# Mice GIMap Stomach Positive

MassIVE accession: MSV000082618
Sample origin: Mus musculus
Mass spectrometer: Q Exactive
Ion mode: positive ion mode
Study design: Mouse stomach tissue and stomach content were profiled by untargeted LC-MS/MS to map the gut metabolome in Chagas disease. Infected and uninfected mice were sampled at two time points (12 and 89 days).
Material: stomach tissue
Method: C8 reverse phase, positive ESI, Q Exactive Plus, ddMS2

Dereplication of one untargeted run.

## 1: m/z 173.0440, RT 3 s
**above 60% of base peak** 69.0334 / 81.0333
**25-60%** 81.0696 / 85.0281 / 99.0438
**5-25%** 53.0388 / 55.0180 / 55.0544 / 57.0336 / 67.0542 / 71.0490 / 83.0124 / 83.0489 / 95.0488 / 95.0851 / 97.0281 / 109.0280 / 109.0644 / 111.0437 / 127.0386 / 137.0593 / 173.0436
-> Ion formula C7H9O5+; adduct and structure open. (p = 0.93).
Fragment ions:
53.0388 C4H5+
55.0180 C3H3O+
55.0544 C4H7+
57.0336 C3H5O+
67.0542 C5H7+
69.0334 C4H5O+
71.0490 C4H7O+
81.0333 C5H5O+ (loss of C2H4O4)
83.0124 C4H3O2+ (loss of C3H6O3)
83.0489 C5H7O+ (loss of C2H2O4)
85.0281 C4H5O2+ (loss of C3H4O3)
95.0488 C6H7O+ (loss of CH2O4)
97.0281 C5H5O2+ (loss of C2H4O3)
99.0438 C5H7O2+ (loss of C2H2O3)
109.0280 C6H5O2+ (loss of CH2O2 + H2O)
111.0437 C6H7O2+ (loss of CH2O3)
127.0386 C6H7O3+ (loss of CH2O2)
173.0436 precursor

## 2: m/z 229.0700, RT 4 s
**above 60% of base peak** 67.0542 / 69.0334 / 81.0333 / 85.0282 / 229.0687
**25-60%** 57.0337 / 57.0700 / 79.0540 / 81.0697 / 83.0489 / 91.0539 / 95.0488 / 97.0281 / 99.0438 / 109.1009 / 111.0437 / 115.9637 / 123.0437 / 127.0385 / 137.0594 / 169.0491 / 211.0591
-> Level 4: C10H13O6+.
Fragment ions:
57.0337 C3H5O+
57.0700 C4H9+
67.0542 C5H7+
69.0334 C4H5O+
79.0540 C6H7+
81.0333 C5H5O+
81.0697 C6H9+
83.0489 C5H7O+
85.0282 C4H5O2+
91.0539 C7H7+
95.0488 C6H7O+
97.0281 C5H5O2+
99.0438 C5H7O2+
111.0437 C6H7O2+
123.0437 C7H7O2+
127.0385 C6H7O3+
137.0594 C8H9O2+ (loss of C2H4O4)
169.0491 C8H9O4+ (loss of C2H4O2)
211.0591 C10H11O5+ (loss of H2O)
229.0687 precursor

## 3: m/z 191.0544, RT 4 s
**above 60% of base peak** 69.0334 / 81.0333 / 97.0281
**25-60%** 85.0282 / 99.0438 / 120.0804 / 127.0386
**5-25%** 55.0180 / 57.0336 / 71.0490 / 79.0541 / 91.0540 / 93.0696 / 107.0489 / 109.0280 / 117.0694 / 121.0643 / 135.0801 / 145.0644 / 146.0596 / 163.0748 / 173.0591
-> Formula only (level 4): C7H10O6, [M+H]+.
Fragment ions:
55.0180 C3H3O+
57.0336 C3H5O+
69.0334 C4H5O+
71.0490 C4H7O+
79.0541 C6H7+
81.0333 C5H5O+
85.0282 C4H5O2+
97.0281 C5H5O2+ (loss of C2H6O4)
99.0438 C5H7O2+ (loss of C2H4O4)
109.0280 C6H5O2+ (loss of CH6O4)
127.0386 C6H7O3+ (loss of CH2O2 + H2O)

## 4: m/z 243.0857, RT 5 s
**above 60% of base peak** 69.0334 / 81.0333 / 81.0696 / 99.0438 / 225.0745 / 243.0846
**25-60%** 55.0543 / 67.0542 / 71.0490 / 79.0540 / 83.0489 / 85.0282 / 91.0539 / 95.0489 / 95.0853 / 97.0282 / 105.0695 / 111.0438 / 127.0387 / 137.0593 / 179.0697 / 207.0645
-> Formula C11H14O6 ([M+H]+), rings plus double bonds: 5. No structure assigned.
Fragment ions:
55.0543 C4H7+
67.0542 C5H7+
69.0334 C4H5O+
71.0490 C4H7O+
79.0540 C6H7+
81.0333 C5H5O+
81.0696 C6H9+
83.0489 C5H7O+
85.0282 C4H5O2+
91.0539 C7H7+
95.0489 C6H7O+
95.0853 C7H11+
97.0282 C5H5O2+
99.0438 C5H7O2+
105.0695 C8H9+
111.0438 C6H7O2+
127.0387 C6H7O3+
137.0593 C8H9O2+
179.0697 C10H11O3+ (loss of CH2O2 + H2O)
207.0645 C11H11O4+ (loss of 2 H2O)
225.0745 C11H13O5+ (loss of H2O)
243.0846 precursor

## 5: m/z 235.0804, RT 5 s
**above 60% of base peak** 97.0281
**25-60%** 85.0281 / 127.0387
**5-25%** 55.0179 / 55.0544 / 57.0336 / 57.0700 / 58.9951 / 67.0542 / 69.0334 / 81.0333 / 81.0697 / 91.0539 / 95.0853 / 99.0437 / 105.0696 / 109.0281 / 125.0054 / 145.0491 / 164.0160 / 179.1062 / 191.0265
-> Best ion formula, uncertain: C9H15O7+. (p = 0.70).
Fragment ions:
55.0179 C3H3O+
55.0544 C4H7+
57.0336 C3H5O+
57.0700 C4H9+
67.0542 C5H7+
69.0334 C4H5O+
81.0333 C5H5O+
81.0697 C6H9+
85.0281 C4H5O2+
91.0539 C7H7+
95.0853 C7H11+
97.0281 C5H5O2+
99.0437 C5H7O2+
105.0696 C8H9+
109.0281 C6H5O2+
127.0387 C6H7O3+
145.0491 C6H9O4+ (loss of C3H6O3)

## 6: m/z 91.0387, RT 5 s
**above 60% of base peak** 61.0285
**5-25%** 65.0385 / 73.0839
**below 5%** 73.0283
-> C3H7O3+; most likely C3H6O3 as [M+H]+. No structure assigned. (p = 1.00).
Fragment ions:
61.0285 C2H5O2+ (loss of CH2O)
Possible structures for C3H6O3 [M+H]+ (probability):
3-hydroxypropionic acid, O=C(O)CCO: 0.16
Dihydroxyacetone, O=C(CO)CO: 0.04
not listed: 0.80

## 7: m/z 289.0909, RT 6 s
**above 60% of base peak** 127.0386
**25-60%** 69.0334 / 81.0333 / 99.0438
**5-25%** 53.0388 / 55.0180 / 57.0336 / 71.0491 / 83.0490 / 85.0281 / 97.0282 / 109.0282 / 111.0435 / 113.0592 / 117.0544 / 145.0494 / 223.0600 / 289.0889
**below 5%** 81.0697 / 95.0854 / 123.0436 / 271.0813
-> Ion formula C12H17O8+; adduct and structure open. (p = 1.00).
Fragment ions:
53.0388 C4H5+
55.0180 C3H3O+
57.0336 C3H5O+
69.0334 C4H5O+
71.0491 C4H7O+
81.0333 C5H5O+
81.0697 C6H9+
83.0490 C5H7O+
85.0281 C4H5O2+
95.0854 C7H11+
97.0282 C5H5O2+
99.0438 C5H7O2+
109.0282 C6H5O2+
111.0435 C6H7O2+
113.0592 C6H9O2+
117.0544 C5H9O3+
123.0436 C7H7O2+
127.0386 C6H7O3+
145.0494 C6H9O4+
223.0600 C11H11O5+ (loss of CH6O3)
271.0813 C12H15O7+ (loss of H2O)
289.0889 precursor

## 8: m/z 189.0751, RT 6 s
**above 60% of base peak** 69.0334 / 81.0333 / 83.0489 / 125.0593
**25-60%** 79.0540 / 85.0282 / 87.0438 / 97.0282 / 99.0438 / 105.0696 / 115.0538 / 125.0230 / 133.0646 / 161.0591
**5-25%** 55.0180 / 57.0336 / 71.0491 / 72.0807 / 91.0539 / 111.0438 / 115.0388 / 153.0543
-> Ion formula C8H13O5+; adduct and structure open. (p = 0.95).
Fragment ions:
55.0180 C3H3O+
57.0336 C3H5O+
69.0334 C4H5O+
71.0491 C4H7O+
79.0540 C6H7+
81.0333 C5H5O+
83.0489 C5H7O+
85.0282 C4H5O2+
87.0438 C4H7O2+
91.0539 C7H7+ (loss of CH6O5)
97.0282 C5H5O2+ (loss of C3H8O3)
99.0438 C5H7O2+ (loss of C3H6O3)
111.0438 C6H7O2+ (loss of C2H6O3)
115.0388 C5H7O3+ (loss of C3H6O2)
125.0230 C6H5O3+ (loss of C2H8O2)
125.0593 C7H9O2+ (loss of CH2O2 + H2O)
153.0543 C8H9O3+ (loss of 2 H2O)

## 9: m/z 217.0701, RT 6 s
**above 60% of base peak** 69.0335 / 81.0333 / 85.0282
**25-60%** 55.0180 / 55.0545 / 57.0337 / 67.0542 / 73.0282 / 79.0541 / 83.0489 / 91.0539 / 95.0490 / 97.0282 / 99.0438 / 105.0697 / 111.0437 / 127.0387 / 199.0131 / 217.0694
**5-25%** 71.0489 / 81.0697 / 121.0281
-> Formula C9H12O6 ([M+H]+), rings plus double bonds: 4. No structure assigned.
Fragment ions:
55.0180 C3H3O+
55.0545 C4H7+
57.0337 C3H5O+
67.0542 C5H7+
69.0335 C4H5O+
71.0489 C4H7O+
73.0282 C3H5O2+
79.0541 C6H7+
81.0333 C5H5O+
81.0697 C6H9+
83.0489 C5H7O+
85.0282 C4H5O2+
91.0539 C7H7+
95.0490 C6H7O+
97.0282 C5H5O2+
99.0438 C5H7O2+
105.0697 C8H9+
111.0437 C6H7O2+
121.0281 C7H5O2+ (loss of C2H8O4)
127.0387 C6H7O3+ (loss of C3H6O3)
217.0694 precursor

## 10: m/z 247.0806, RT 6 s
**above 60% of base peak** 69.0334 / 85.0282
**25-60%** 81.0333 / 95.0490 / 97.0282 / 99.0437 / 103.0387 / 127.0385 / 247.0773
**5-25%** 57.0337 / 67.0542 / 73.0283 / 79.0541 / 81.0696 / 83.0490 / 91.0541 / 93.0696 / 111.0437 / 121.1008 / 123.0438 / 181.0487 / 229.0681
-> Ion formula C10H15O7+; adduct and structure open. (p = 0.97).
Fragment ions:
57.0337 C3H5O+
67.0542 C5H7+
69.0334 C4H5O+
73.0283 C3H5O2+
79.0541 C6H7+
81.0333 C5H5O+
81.0696 C6H9+
83.0490 C5H7O+
85.0282 C4H5O2+
91.0541 C7H7+
93.0696 C7H9+
95.0490 C6H7O+
97.0282 C5H5O2+
99.0437 C5H7O2+
103.0387 C4H7O3+
111.0437 C6H7O2+
123.0438 C7H7O2+
127.0385 C6H7O3+
181.0487 C9H9O4+ (loss of CH6O3)

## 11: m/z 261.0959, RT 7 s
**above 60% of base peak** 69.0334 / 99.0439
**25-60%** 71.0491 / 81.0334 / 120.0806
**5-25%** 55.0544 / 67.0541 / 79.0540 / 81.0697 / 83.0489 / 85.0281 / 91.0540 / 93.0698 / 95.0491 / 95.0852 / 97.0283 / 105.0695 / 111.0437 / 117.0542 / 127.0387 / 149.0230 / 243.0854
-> Level 4: C11H17O7+.
Fragment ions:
55.0544 C4H7+
67.0541 C5H7+
69.0334 C4H5O+
71.0491 C4H7O+
79.0540 C6H7+
81.0334 C5H5O+
81.0697 C6H9+
83.0489 C5H7O+
85.0281 C4H5O2+
91.0540 C7H7+
93.0698 C7H9+
95.0491 C6H7O+
95.0852 C7H11+
97.0283 C5H5O2+
99.0439 C5H7O2+
105.0695 C8H9+
111.0437 C6H7O2+
117.0542 C5H9O3+
127.0387 C6H7O3+
149.0230 C8H5O3+
243.0854 C11H15O6+ (loss of H2O)

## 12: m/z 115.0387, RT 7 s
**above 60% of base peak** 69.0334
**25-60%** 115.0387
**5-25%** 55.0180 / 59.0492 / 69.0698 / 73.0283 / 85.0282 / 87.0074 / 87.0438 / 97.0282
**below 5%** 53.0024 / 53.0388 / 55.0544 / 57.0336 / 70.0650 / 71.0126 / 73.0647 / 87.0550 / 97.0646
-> Ion formula C5H7O3+; adduct and structure open. Possibly formed in the source. (p = 1.00) May be an in-source fragment of 8.
Fragment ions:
55.0180 C3H3O+ (loss of C2H4O2)
57.0336 C3H5O+ (loss of C2H2O2)
59.0492 C3H7O+ (loss of C2O2)
69.0334 C4H5O+ (loss of CH2O2)
71.0126 C3H3O2+ (loss of C2H4O)
73.0283 C3H5O2+ (loss of C2H2O)
85.0282 C4H5O2+ (loss of CH2O)
87.0074 C3H3O3+ (loss of C2H4)
87.0438 C4H7O2+ (loss of CO)
97.0282 C5H5O2+ (loss of H2O)
115.0387 precursor

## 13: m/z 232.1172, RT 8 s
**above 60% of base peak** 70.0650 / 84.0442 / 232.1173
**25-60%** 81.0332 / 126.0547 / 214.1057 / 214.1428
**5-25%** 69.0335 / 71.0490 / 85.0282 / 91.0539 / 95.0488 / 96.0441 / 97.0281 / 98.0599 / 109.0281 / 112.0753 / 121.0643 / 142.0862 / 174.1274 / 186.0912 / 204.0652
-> Ion formula C10H18NO5+; adduct and structure open. (p = 0.99).
Fragment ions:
69.0335 C4H5O+
70.0650 C4H8N+
71.0490 C4H7O+
81.0332 C5H5O+
84.0442 C4H6NO+
85.0282 C4H5O2+
91.0539 C7H7+
95.0488 C6H7O+
96.0441 C5H6NO+
97.0281 C5H5O2+
98.0599 C5H8NO+
109.0281 C6H5O2+
112.0753 C6H10NO+
121.0643 C8H9O+
126.0547 C6H8NO2+
142.0862 C7H12NO2+ (loss of C3H6O3)
232.1173 precursor
Possible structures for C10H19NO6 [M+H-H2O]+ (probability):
CCCC(=O)NC1C(O)OC(CO)C(O)C1O: 0.24
CCCC(=O)NC(C=O)C(O)C(O)C(O)CO: 0.04
not listed: 0.72

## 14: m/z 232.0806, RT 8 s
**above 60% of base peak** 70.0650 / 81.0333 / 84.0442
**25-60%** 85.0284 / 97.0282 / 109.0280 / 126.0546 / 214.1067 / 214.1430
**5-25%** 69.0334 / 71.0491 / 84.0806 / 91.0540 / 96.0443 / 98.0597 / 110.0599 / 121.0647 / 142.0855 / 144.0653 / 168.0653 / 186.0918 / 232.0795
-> Ion formula C9H14NO6+; adduct and structure open. (p = 1.00).
Fragment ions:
69.0334 C4H5O+
70.0650 C4H8N+
71.0491 C4H7O+
81.0333 C5H5O+
84.0442 C4H6NO+
84.0806 C5H10N+
85.0284 C4H5O2+
91.0540 C7H7+
96.0443 C5H6NO+
97.0282 C5H5O2+
98.0597 C5H8NO+
109.0280 C6H5O2+
110.0599 C6H8NO+
121.0647 C8H9O+
126.0546 C6H8NO2+
142.0855 C7H12NO2+ (loss of C2H2O4)
144.0653 C6H10NO3+ (loss of C3H4O3)
168.0653 C8H10NO3+ (loss of CH2O2 + H2O)
232.0795 precursor
Possible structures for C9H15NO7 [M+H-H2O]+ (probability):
CC(=O)N(C=O)C1C(O)OC(CO)C(O)C1O: 0.08
CC(=O)NC1C(C(=O)O)OC(CO)C(O)C1O: 0.03
not listed: 0.89

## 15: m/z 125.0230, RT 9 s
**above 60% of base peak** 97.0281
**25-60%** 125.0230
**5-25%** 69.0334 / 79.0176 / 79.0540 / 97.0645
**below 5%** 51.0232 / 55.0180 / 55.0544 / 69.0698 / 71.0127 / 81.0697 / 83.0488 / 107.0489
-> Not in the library, but it fragments like Hydroquinone (Oc1ccc(O)cc1) offset by +13.9793 = +O -H2. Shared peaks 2, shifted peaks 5. So [M+H]+ of C6H4O3. Suggests CH2 oxidized to a carbonyl. The link is tentative.
Fragment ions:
55.0180 C3H3O+ (loss of C3H2O2)
69.0334 C4H5O+ (loss of C2O2)
79.0176 C5H3O+ (loss of CH2O2)
97.0281 C5H5O2+ (loss of CO)
125.0230 precursor

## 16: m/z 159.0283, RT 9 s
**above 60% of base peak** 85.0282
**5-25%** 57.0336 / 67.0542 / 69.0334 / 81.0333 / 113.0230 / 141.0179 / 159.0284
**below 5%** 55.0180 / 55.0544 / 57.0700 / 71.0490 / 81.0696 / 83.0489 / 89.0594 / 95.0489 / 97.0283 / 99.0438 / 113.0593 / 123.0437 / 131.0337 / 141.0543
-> Ion formula C6H7O5+; adduct and structure open. (p = 0.98).
Fragment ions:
57.0336 C3H5O+
69.0334 C4H5O+ (loss of C2H2O4)
81.0333 C5H5O+ (loss of CH2O4)
85.0282 C4H5O2+ (loss of C2H2O3)
113.0230 C5H5O3+ (loss of CH2O2)
141.0179 C6H5O4+ (loss of H2O)
159.0284 precursor

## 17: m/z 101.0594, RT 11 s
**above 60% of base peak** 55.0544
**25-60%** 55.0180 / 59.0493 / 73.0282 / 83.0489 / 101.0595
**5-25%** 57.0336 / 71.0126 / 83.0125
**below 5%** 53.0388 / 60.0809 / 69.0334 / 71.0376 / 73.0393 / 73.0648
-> C5H9O2+; most likely C5H8O2 as [M+H]+. No structure assigned. Likely class: Lactones. (p = 0.95).
Fragment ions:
53.0388 C4H5+ (loss of CH4O2)
55.0180 C3H3O+ (loss of C2H6O)
55.0544 C4H7+ (loss of CH2O2)
57.0336 C3H5O+ (loss of C2H4O)
59.0493 C3H7O+ (loss of C2H2O)
69.0334 C4H5O+ (loss of CH4O)
71.0126 C3H3O2+ (loss of C2H6)
73.0282 C3H5O2+ (loss of C2H4)
83.0489 C5H7O+ (loss of H2O)
101.0595 precursor
Possible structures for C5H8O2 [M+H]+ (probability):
5-valerolactone, O=C1CCCCO1: 0.47
pent-2-enoic acid, CCC=CC(=O)O: 0.09
4-ethyloxetan-2-one, CCC1CC(=O)O1: 0.05
not listed: 0.39

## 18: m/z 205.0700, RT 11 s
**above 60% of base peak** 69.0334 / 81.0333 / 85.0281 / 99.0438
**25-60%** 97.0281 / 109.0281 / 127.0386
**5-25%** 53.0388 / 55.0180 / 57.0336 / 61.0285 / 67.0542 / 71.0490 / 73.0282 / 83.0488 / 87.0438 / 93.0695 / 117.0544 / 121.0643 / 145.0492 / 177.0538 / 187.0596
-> Ion formula C8H13O6+; adduct and structure open. (p = 0.95).
Fragment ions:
53.0388 C4H5+
55.0180 C3H3O+
57.0336 C3H5O+
61.0285 C2H5O2+
67.0542 C5H7+
69.0334 C4H5O+
71.0490 C4H7O+
73.0282 C3H5O2+
81.0333 C5H5O+
83.0488 C5H7O+
85.0281 C4H5O2+
87.0438 C4H7O2+
93.0695 C7H9+
97.0281 C5H5O2+
99.0438 C5H7O2+
109.0281 C6H5O2+ (loss of C2H8O4)
117.0544 C5H9O3+ (loss of C3H4O3)
127.0386 C6H7O3+ (loss of C2H6O3)
145.0492 C6H9O4+ (loss of C2H4O2)
187.0596 C8H11O5+ (loss of H2O)

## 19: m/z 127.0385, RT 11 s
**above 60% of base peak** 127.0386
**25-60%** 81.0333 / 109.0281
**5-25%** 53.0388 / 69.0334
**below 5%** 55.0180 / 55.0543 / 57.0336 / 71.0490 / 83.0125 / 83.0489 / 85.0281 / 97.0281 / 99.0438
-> Ion formula C6H7O3+; adduct and structure open. (p = 1.00) May be an in-source fragment of 18.
Fragment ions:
53.0388 C4H5+ (loss of C2H2O3)
55.0180 C3H3O+ (loss of C3H4O2)
69.0334 C4H5O+ (loss of C2H2O2)
71.0490 C4H7O+ (loss of C2O2)
81.0333 C5H5O+ (loss of CH2O2)
83.0489 C5H7O+ (loss of CO2)
85.0281 C4H5O2+ (loss of C2H2O)
97.0281 C5H5O2+ (loss of CH2O)
99.0438 C5H7O2+ (loss of CO)
109.0281 C6H5O2+ (loss of H2O)
127.0386 precursor

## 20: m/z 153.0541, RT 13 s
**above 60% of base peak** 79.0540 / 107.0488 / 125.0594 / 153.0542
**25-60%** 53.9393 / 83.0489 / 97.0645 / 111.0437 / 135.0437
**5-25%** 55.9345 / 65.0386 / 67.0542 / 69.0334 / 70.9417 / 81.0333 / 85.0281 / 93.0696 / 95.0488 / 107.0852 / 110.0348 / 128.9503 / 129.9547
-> Ion formula C8H9O3+; adduct and structure open. (p = 1.00).
Fragment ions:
65.0386 C5H5+ (loss of C3H4O3)
67.0542 C5H7+ (loss of C3H2O3)
69.0334 C4H5O+ (loss of C4H4O2)
79.0540 C6H7+ (loss of C2H2O3)
81.0333 C5H5O+ (loss of C3H4O2)
83.0489 C5H7O+ (loss of C3H2O2)
85.0281 C4H5O2+ (loss of C4H4O)
95.0488 C6H7O+ (loss of C2H2O2)
97.0645 C6H9O+ (loss of C2O2)
107.0488 C7H7O+ (loss of CH2O2)
111.0437 C6H7O2+ (loss of C2H2O)
125.0594 C7H9O2+ (loss of CO)
135.0437 C8H7O2+ (loss of H2O)
153.0542 precursor
